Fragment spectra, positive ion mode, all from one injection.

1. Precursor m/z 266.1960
114.0906 12
132.1015 11
146.1165 5
190.1430 373 C9H20NO3+
248.0895 14
248.1276 11
248.1849 23 C12H26NO4+
266.1958 999 C12H28NO5+ (precursor)
Call: C12H28NO5+; most likely C12H27NO5 as [M+H]+. No structure assigned. Confidence 0.84. Retention 1.1 min.
Chance of each structure for C12H27NO5 [M+H]+: CC(O)COCCN(CCO)CCOCC(C)O (in silico): 15%; OCCCOCCN(CCO)CCOCCCO (in silico): 5%; none of these: 80%

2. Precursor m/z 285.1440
164.9191 9
197.0913 28 C9H13N2O3+
222.0731 5
225.1244 5
226.1301 46 C11H18N2O3+•
228.0854 8 C10H14NO5+
239.1046 17
239.1383 11 C12H19N2O3+
241.0812 35 C10H13N2O5+
245.1121 77 C10H17N2O5+
267.0983 12
267.1325 23 C13H19N2O4+
270.1198 112 C12H18N2O5+•
281.1855 24
285.1428 999 C13H21N2O5+ (precursor)
Call: C13H21N2O5+; most likely C13H20N2O5 as [M+H]+. No structure assigned. Class: Carboxylic acids and derivatives. Confidence 0.88. Retention 1.2 min.
Chance of each structure for C13H20N2O5 [M+H]+: Palythene, CC=CNC1=C(OC)C(=NCC(=O)O)CC(O)(CO)C1: 49%; none of these: 51%

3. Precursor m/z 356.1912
87.0434 101 C4H7O2+
89.0591 595 C4H9O2+
101.0591 351 C5H9O2+
103.0384 999 C4H7O3+
103.0748 228 C5H11O2+
104.0417 97
107.0696 103 C4H11O3+
119.0696 92 C5H11O3+
133.0854 494 C6H13O3+
145.0852 227 C7H13O3+
147.0646 204 C6H11O4+
151.0960 82 C6H15O4+
163.0957 201 C7H15O4+
177.1123 49 C8H17O4+
191.0907 172 C8H15O5+
207.1222 141 C9H19O5+
235.1169 112 C10H19O6+
265.1274 412 C11H21O7+
266.1304 107
311.1326 104 C12H23O9+
319.1277 45
339.0974 54
Call: Composition C14H30NO9+; not identified further. Confidence 0.95. Retention 2.7 min.

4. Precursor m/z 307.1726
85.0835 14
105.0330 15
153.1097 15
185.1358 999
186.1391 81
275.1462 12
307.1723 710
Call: Unknown. Retention 4.2 min.

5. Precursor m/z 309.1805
83.0851 75 C6H11+
109.0643 16
126.0908 970 C7H12NO+
137.0452 34
166.0857 328 C9H12NO2+
184.0961 26
185.1354 33
186.1393 43
187.1414 29
199.1117 16
203.1059 26
217.1217 23
245.1153 33
249.1116 18
263.1225 34
263.1776 16
273.1084 19
281.1178 16
283.0604 15
291.1244 58
291.1694 999 C16H23N2O3+
309.1779 257 C16H25N2O4+ (precursor)
Call: Composition C16H25N2O4+; not identified further. Confidence 0.96. Retention 4.3 min.

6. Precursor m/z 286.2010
60.0804 42 C3H10N+
85.0279 632 C4H5O2+
86.0312 32
97.1006 49 C7H13+
125.0956 32 C8H13O+
138.0910 9
143.1062 12
144.1015 34 C7H14NO2+
150.0544 10
214.1227 11
227.1271 378 C12H19O4+
228.1304 61
233.1285 8
242.1166 24
243.1492 15
245.1278 268
259.1441 31
269.1252 8
286.2005 999 C15H28NO4+ (precursor)
Call: Lipid: CAR 8:1 (C15H27NO4, [M+H]+). Retention 4.7 min.

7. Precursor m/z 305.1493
138.0907 26
150.0544 31
214.1218 19
233.1288 10
242.1169 52 C15H16NO2+
243.1498 25
245.1278 346 C14H17N2O2+
259.1423 52 C15H19N2O2+
260.1272 12
269.1244 10
270.1117 25
287.1380 999 C16H19N2O3+
305.1478 146 C16H21N2O4+ (precursor)
Call: Composition C16H21N2O4+; not identified further. Class: Pyrrolines. Confidence 1.00. Retention 4.7 min.

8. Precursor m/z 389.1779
317.1558 307 C13H26NaO7+
318.1591 31
331.1714 24 C14H28NaO7+
371.1472 6
389.1764 999 C16H30NaO9+ (precursor)
Call: C16H30NaO9+; most likely C16H30O9 as [M+Na]+. No structure assigned. Confidence 0.96. Retention 4.8 min.
Chance of each structure for C16H30O9 [M+Na]+: C=COCCOCCOCCOCCOCCOCCOCC(=O)O: 15%; none of these: 85%

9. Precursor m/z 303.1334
135.0778 47
136.0812 40
170.1534 36
229.1340 23
257.1277 999 C15H17N2O2+
259.1438 31
268.1405 19
275.1407 16
285.1230 113 C16H17N2O3+
285.1491 14
288.1212 11
303.1331 129 C16H19N2O4+ (precursor)
Call: C16H19N2O4+; most likely C16H18N2O4 as [M+H]+. No structure assigned. Confidence 0.91. Retention 5.1 min.
Chance of each structure for C16H18N2O4 [M+H]+: C=CC1=C(C)C(=CC2=C(C)C(CCC(=O)O)C(=O)N2)NC1=O: 10%; CCC1=C(C)C(=O)NC1=CC1=NC(=O)C(CCC(=O)O)=C1C (in silico): 7%; none of these: 83%

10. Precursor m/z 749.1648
69.0358 20
110.9192 23
123.0444 22
164.1434 30 C11H18N+
167.1853 21
171.0101 41 C7H7O3S+
193.8259 26
241.9940 21
284.1436 35
305.1920 21
306.0780 324 C15H16NO4S+
418.2379 22
458.0707 616 C22H20NO6S2+
483.1682 32
488.3358 33
498.1941 157 C27H32NO6S+
563.1285 37 C29H27N2O6S2+
578.1448 47
579.1598 90 C30H31N2O6S2+
580.1673 28
661.5337 20
749.1618 999 C37H37N2O9S3+ (precursor)
Call: Best ion formula, uncertain: C37H37N2O9S3+. Confidence 0.74. Retention 5.2 min.

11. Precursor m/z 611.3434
180.1010 36
289.1530 18
301.1533 140 C17H21N2O3+
318.1804 13
329.1483 63 C18H21N2O4+
343.1632 147 C19H23N2O4+
344.1714 350 C19H24N2O4+•
361.1731 12
450.2386 16
450.5011 10
468.2472 999 C26H34N3O5+
469.2529 74
486.2596 38
593.3303 333 C33H45N4O6+
Call: C33H47N4O7+; most likely C33H46N4O7 as [M+H]+. No structure assigned. Class: Tetrapyrroles and derivatives. Confidence 0.93. Retention 5.2 min.
Chance of each structure for C33H46N4O7 [M+H]+: CCC1C(C=C2NC(Cc3[nH]c(CC4NC(=O)C(C(C)O)=C4C)c(C)c3CCC(=O)O)=C(CCC(=O)O)C2C)NC(=O)C1C: 5%; CC=C1C(O)NC(Cc2[nH]c(C=c3[nH]c(=C(O)C4NC(=O)C(C)C4CC)c(C)c3CCC(=O)O)c(CCC(=O)O)c2C)C1C: 5%; none of these: 90%

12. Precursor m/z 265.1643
59.0487 87 C3H7O+
73.0643 93 C4H9O+
87.0434 220 C4H7O2+
89.0591 335 C4H9O2+
101.0954 87 C6H13O+
103.0383 999 C4H7O3+
103.0746 235 C5H11O2+
107.0695 76 C4H11O3+
145.1216 147 C8H17O2+
147.1009 156 C7H15O3+
163.0958 255 C7H15O4+
165.0538 62
177.0540 99
201.1261 80
205.0850 64
205.1211 95
219.0987 61
219.1366 171
223.0927 55
229.1213 81
237.1064 86
247.1308 244
Call: C12H25O6+; most likely C12H24O6 as [M+H]+. No structure assigned. Confidence 0.96. Retention 5.3 min.
Chance of each structure for C12H24O6 [M+H]+: 2-[2-[2-(2-butoxyethoxy)ethoxy]ethoxy]acetic acid, CCCCOCCOCCOCCOCC(=O)O: 18%; none of these: 82%

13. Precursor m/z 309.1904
59.0488 87 C3H7O+
83.0851 56 C6H11+
85.0642 52 C5H9O+
87.0436 129 C4H7O2+
89.0592 396 C4H9O2+
101.0955 118 C6H13O+
103.0384 999 C4H7O3+
103.0748 462 C5H11O2+
117.0907 54 C6H13O2+
121.0642 266 C8H9O+
121.0855 102 C5H13O3+
131.0695 71 C6H11O3+
133.0855 140 C6H13O3+
145.1218 117 C8H17O2+
148.0387 67
245.1532 73
273.1470 57
273.1847 75
275.0331 75
291.1168 55
291.1585 89
291.1952 124
Call: C14H29O7+; most likely C14H28O7 as [M+H]+. No structure assigned. Confidence 0.95. Retention 5.5 min.

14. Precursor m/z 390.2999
125.0954 87 C8H13O+
135.0808 43 C9H11O+
145.1021 45
147.1169 55 C11H15+
149.1321 63 C11H17+
159.1174 44
201.1640 41
215.1782 82 C16H23+
227.1422 120
233.1898 45 C16H25O+
241.1585 44
245.1530 243 C16H21O2+
259.1695 44
309.2563 689 C23H33+
319.2402 99 C24H31+
332.2096 76
337.2514 533 C24H33O+
355.2618 999 C24H35O2+
372.1814 110
372.2175 66
372.2880 245 C24H38NO2+
390.3005 481 C24H40NO3+ (precursor)
Call: Composition C24H40NO3+; not identified further. Class: Steroids and steroid derivatives. Confidence 0.98. Retention 6.2 min.

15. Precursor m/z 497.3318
59.0487 313 C3H7O+
85.0642 17
99.0805 12
100.0749 13
101.0959 13
103.0748 138 C5H11O2+
109.1004 14
115.0753 13
117.0903 77 C6H13O2+
127.0384 17
131.0697 999 C6H11O3+
133.1005 13
137.0954 14
145.0485 12
145.1011 13
175.1319 17
187.1120 11
187.1440 11
189.1116 12
231.1380 11
347.2531 11
479.1998 19
Call: Composition C24H49O10+; not identified further. Confidence 0.97. Retention 7.2 min.

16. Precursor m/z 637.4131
105.0691 6 C8H9+
184.0732 13 C9H12O4+•
301.1544 14
431.1765 6
481.2607 62 C20H42NaO11+
482.2609 7
637.4118 999 C30H62NaO12+ (precursor)
Call: C30H62NaO12+; most likely C30H62O12 as [M+Na]+. No structure assigned. Class: Organooxygen compounds. Another ion of the same compound would help confirm this. Confidence 0.90. Retention 7.2 min.

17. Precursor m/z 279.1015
137.0959 12
167.0853 95 C13H11+
179.0852 36
195.0802 213 C14H11O+
196.0836 14
205.0645 10
223.0750 999 C15H11O2+
224.0783 66
233.0593 134 C16H9O2+
234.0630 10
251.0699 334 C16H11O3+
251.1035 17
252.0733 24
Call: Composition C18H15O3+; not identified further. Confidence 1.00. Retention 9.3 min.

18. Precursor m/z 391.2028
71.0851 89 C5H11+
251.0459 999 C12H12O4P+
252.0492 100
321.1239 470 C17H22O4P+
322.1273 75
391.1987 62 C22H32O4P+ (precursor)
Call: C22H32O4P+; most likely C22H31O4P as [M+H]+. No structure assigned. Class: Organic phosphoric acids and derivatives. Confidence 0.99. Retention 9.7 min.
Chance of each structure for C22H31O4P [M+H]+: bis[4-(2-methylbutan-2-yl)phenyl] hydrogen phosphate, CCC(C)(C)c1ccc(OP(=O)(O)Oc2ccc(C(C)(C)CC)cc2)cc1: 21%; Isodecyl diphenyl phosphate, CC(C)CCCCCCCOP(=O)(Oc1ccccc1)Oc1ccccc1: 4%; none of these: 75%

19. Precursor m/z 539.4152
57.0699 154 C4H9+
59.0487 999 C3H7O+
71.0854 102 C5H11+
81.0695 70 C6H9+
83.0854 57 C6H11+
85.1011 83 C6H13+
89.0594 321 C4H9O2+
93.0690 75 C7H9+
95.0849 85 C7H11+
97.1007 87 C7H13+
101.0961 55 C6H13O+
109.1007 96 C8H13+
115.1110 278 C7H15O+
117.0906 334 C6H13O2+
121.1013 86 C9H13+
133.0855 322 C6H13O3+
149.0942 70
173.1531 422 C10H21O2+
182.8385 55
203.9309 55
205.1212 52 C13H17O2+
521.2892 93
Call: C28H59O9+; most likely C28H58O9 as [M+H]+. No structure assigned. Class: Organooxygen compounds. Confidence 0.96. Retention 9.8 min.
Chance of each structure for C28H58O9 [M+H]+: Octaethylene glycol monododecyl ether, CCCCCCCCCCCCOCCOCCOCCOCCOCCOCCOCCOCCO: 30%; CCCCOCC(C)OCC(C)OCC(C)OCC(C)OCC(C)OCC(C)OCC(C)OCC(C)O: 9%; CCCCOC(C)COC(C)COC(C)COC(C)COC(C)COC(C)COC(C)COC(C)CO: 4%; none of these: 57%

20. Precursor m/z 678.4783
71.0850 200 C5H11+
85.1005 207 C6H13+
87.0436 203 C4H7O2+
89.0592 862 C4H9O2+
91.0585 47
107.0702 62 C4H11O3+
121.0644 193 C8H9O+
130.0864 62
131.0704 145 C6H11O3+
133.0853 999 C6H13O3+
147.0789 153 C10H11O+
165.0904 282 C10H13O2+
177.1118 248 C8H17O4+
184.0742 77 C12H10NO+
191.1065 86 C12H15O2+
209.1177 114
247.2048 658 C17H27O+
273.2222 72
291.2311 911 C19H31O2+
537.2715 64
Call: Composition C35H68NO11+; not identified further. Class: Phenol ethers. Confidence 0.99. Retention 9.9 min.

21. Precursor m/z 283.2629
69.0695 346 C5H9+
71.0852 338 C5H11+
81.0695 348 C6H9+
83.0851 482 C6H11+
85.1008 288 C6H13+
95.0850 470 C7H11+
97.1007 570 C7H13+
109.1008 425 C8H13+
111.1164 363 C8H15+
121.1007 387 C9H13+
123.1164 294 C9H15+
125.0957 307 C8H13O+
135.1163 509 C10H15+
139.1114 365 C9H15O+
149.1320 647 C11H17+
153.1270 343 C10H17O+
163.1476 562
167.1425 255 C11H19O+
177.1634 337
191.1789 268
247.2415 999 C18H31+
265.2518 498 C18H33O+
Call: Composition C18H35O2+; not identified further. Confidence 1.00. Retention 9.9 min.

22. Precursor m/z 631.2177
495.1812 9
499.2070 12
500.2166 10
523.1726 28
525.1884 17
526.1984 42 C35H28NO4+
527.2053 107
528.2120 34
531.2012 11 C32H27N4O4+
539.1664 17
540.1805 14
543.2017 10
544.2111 17 C35H30NO5+
553.1860 10
555.2003 191 C34H27N4O4+
557.1804 10 C33H25N4O5+
571.1950 174 C34H27N4O5+
572.2042 8
585.2104 10 C35H29N4O5+
587.2262 194 C35H31N4O5+
599.1886 8 C35H27N4O6+
631.2161 999 C36H31N4O7+ (precursor)
Call: C36H31N4O7+; most likely C36H30N4O7 as [M+H]+. No structure assigned. Class: Tetrapyrroles and derivatives. Confidence 0.94. Retention 10.6 min.
Chance of each structure for C36H30N4O7 [M+H]+: C=CC1=C(C(=O)OC)c2cc3[nH]c(cc4nc(c5c6[nH]c(cc1n2)c(C)c6C(=O)C5C(=O)OC)C(C=CC(=O)O)=C4C)c(C)c3C=C: 24%; C=CC1=C(C(=O)OC)c2cc3[nH]c(cc4nc(c5c6[nH]c(cc1n2)c(C)c6C(=O)C5C(=O)O)C(C=CC(=O)OC)=C4C)c(C)c3C=C (in silico): 9%; C=CC1=C(C)C2=CC3=NC(=C4C5=NC(=C(C)C5=C(O)C4C(=O)OC)C=c4[nH]c(c(CC(=O)O)c4C=C)=CC1=N2)C(C=CC(=O)O)=C3C: 4%; none of these: 63%

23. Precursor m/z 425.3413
69.0696 34 C5H9+
81.0693 40 C6H9+
83.0849 39 C6H11+
95.0852 62 C7H11+
107.0851 49 C8H11+
109.1006 121 C8H13+
119.0853 26 C9H11+
121.1006 41 C9H13+
123.1163 80 C9H15+
135.1167 38 C10H15+
137.1325 42 C10H17+
147.1169 25 C11H15+
149.1317 42 C11H17+
159.1169 31 C12H15+
161.1317 28 C12H17+
165.0905 97 C10H13O2+
175.0147 52
269.1893 26 C19H25O+
285.1837 79 C19H25O2+
407.2911 50
407.3291 155 C29H43O+
425.3398 999 C29H45O2+ (precursor)
Call: Composition C29H45O2+; not identified further. Confidence 0.97. Retention 10.9 min.

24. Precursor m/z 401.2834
81.0694 51 C6H9+
83.0850 30 C6H11+
95.0850 73 C7H11+
97.1006 38 C7H13+
105.0694 42 C8H9+
109.1006 48 C8H13+
137.1319 157 C10H17+
207.1161 37 C16H15+
209.1319 72 C16H17+
221.0956 37 C16H13O+
221.1316 38 C17H17+
223.1109 36 C16H15O+
235.1112 68 C17H15O+
235.1470 59 C18H19+
237.1265 78 C17H17O+
261.1263 84 C19H17O+
263.1423 68 C19H19O+
289.1581 36 C21H21O+
303.1740 36 C22H23O+
317.1891 142 C23H25O+
386.2590 54 C28H34O+•
401.2824 999 C29H37O+ (precursor)
Call: Level 4: C29H37O+. Retention 11.4 min.

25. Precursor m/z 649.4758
66.8825 16
86.9630 16
101.0332 18 C3H5N2O2+
107.9034 17
113.9853 16
126.1500 16
128.0307 76 C3H7NNaO3+
201.2267 15
227.8228 26
320.2171 16
391.1179 16
407.2505 120 C20H36N2NaO5+
421.2654 232 C21H38N2NaO5+
478.3409 16
484.0469 15
487.2774 18
516.4294 38
544.4264 37
562.4403 267 C32H61NNaO5+
587.4685 24
631.4641 61 C35H64N2NaO6+
649.4728 999 C35H66N2NaO7+ (precursor)
Call: C35H66N2NaO7+; most likely C35H66N2O7 as [M+Na]+. No structure assigned. Confidence 0.95. Retention 12.1 min.
Chance of each structure for C35H66N2O7 [M+Na]+: NAGlySer 14:0/16:0, CCCCCCCCCCCCCC(=O)OC(CCCCCCCC)CCCCCCC(=O)NCC(=O)NC(CO)C(=O)O: 6%; CC(C)CCCCCCCCCCCC(=O)OC(CCCCCCCCCC(C)C)CC(=O)NCC(=O)NC(CO)C(=O)O (in silico): 6%; CCCCCCCCCCCCCCC(=O)OC(CCCCCCC)CCCCCCC(=O)NCC(=O)NC(CO)C(=O)O: 5%; CC(C)CCCCCCCCCCC(=O)OC(CCCCCCCCCCC(C)C)CC(=O)NCC(=O)NC(CO)C(=O)O (in silico): 4%; none of these: 79%

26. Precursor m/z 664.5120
128.0315 25 C3H7NNaO3+
235.7402 10
251.0085 7
281.2470 21
283.2635 44
307.2632 25
309.2388 78 C17H34NaO3+
309.2769 37 C20H37O2+
311.2940 18
360.2485 67 C20H35NNaO3+
378.2603 571 C20H37NNaO4+
379.2644 41
438.2829 13
440.6621 7
496.2633 13
559.4631 16
577.4780 114 C34H66NaO5+
578.4817 11
602.5029 14
646.4993 108 C37H69NNaO6+
647.5007 20
664.5110 999 C37H71NNaO7+ (precursor)
Call: C37H71NNaO7+; most likely C37H71NO7 as [M+Na]+. No structure assigned. Class: Carboxylic acids and derivatives. Confidence 0.97. Retention 12.8 min.
Chance of each structure for C37H71NO7 [M+Na]+: CC(C)CCCCCCCCCCCC(O)CC(=O)OC(CCCCCCCCCCCC(C)C)CC(=O)NC(CO)C(=O)O (in silico): 16%; none of these: 84%

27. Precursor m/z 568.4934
71.0854 43 C5H11+
76.0388 819 C2H6NO2+
81.0693 131 C6H9+
83.0851 106 C6H11+
95.0850 150 C7H11+
97.1005 134 C7H13+
107.0851 42 C8H11+
109.1008 89 C8H13+
111.1165 67 C8H15+
121.1005 147 C9H13+
123.1160 61 C9H15+
135.1163 154 C10H15+
137.1320 56 C10H17+
149.1319 113 C11H17+
163.1475 76 C12H19+
233.2257 313 C17H29+
251.2360 248 C17H31O+
280.2618 125 C18H34NO+
284.2942 46 C18H38NO+
298.2739 48
326.2677 999 C19H36NO3+
344.2776 113 C19H38NO4+
Call: Composition C34H66NO5+; not identified further. Confidence 1.00. Retention 13.4 min.

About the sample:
Source given for the study: environmental samples
Instrument: LTQ Orbitrap Elite
Material: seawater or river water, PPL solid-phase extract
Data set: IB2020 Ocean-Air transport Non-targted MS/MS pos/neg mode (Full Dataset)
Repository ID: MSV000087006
